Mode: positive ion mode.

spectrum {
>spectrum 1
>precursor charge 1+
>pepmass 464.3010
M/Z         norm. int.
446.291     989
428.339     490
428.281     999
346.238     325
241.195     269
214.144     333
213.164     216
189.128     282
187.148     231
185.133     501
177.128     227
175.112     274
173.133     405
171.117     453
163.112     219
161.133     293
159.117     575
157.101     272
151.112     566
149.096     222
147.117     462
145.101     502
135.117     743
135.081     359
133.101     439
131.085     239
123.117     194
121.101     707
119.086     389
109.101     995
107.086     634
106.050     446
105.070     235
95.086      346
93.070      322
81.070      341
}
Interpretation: Unknown. Retention time: 600 s.

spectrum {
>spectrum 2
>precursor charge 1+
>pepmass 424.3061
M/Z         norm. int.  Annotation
213.128     235         C15H17O+
209.133     286         C16H17+
197.154     379         C12H21O2+
195.117     276         C15H15+
187.112     271         C13H15O+
185.154     999         C11H21O2+
185.133     305         C14H17+
183.117     319         C14H15+
171.117     325         C13H15+
169.101     558         C13H13+
159.117     364         C12H15+
157.101     323         C12H13+
153.128     827         C10H17O+
149.096     236         C10H13O+
147.081     275         C10H11O+
145.101     443         C11H13+
143.086     366         C11H11+
141.070     303         C11H9+
135.117     561         C10H15+
135.081     214         C9H11O+
133.101     292
131.086     546         C10H11+
129.070     340         C10H9+
121.101     271         C9H13+
119.086     440         C9H11+
117.070     399         C9H9+
117.055     506         C5H9O3+
109.101     300         C8H13+
107.086     474         C8H11+
105.070     398         C8H9+
97.065      292         C6H9O+
95.086      409         C7H11+
93.070      499         C7H9+
91.054      419         C7H7+
81.070      423         C6H9+
79.055      349         C6H7+
}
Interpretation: C24H42NO5+; most likely C24H38O5 as [M+NH4]+. No structure assigned. (p = 0.78). Retention time: 601 s.

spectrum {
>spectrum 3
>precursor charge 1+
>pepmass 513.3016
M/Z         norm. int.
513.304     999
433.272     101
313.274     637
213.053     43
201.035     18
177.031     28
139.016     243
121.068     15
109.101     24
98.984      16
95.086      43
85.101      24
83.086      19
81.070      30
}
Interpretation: Unknown. Retention time: 602 s.

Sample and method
Source given for the study: Ocean Environmental Samples
MS platform: Q Exactive
Study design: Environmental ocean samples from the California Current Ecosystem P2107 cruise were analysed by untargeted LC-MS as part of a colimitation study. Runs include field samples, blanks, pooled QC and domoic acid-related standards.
Method: Q Exactive
Project: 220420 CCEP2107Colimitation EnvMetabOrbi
Keywords: Ocean
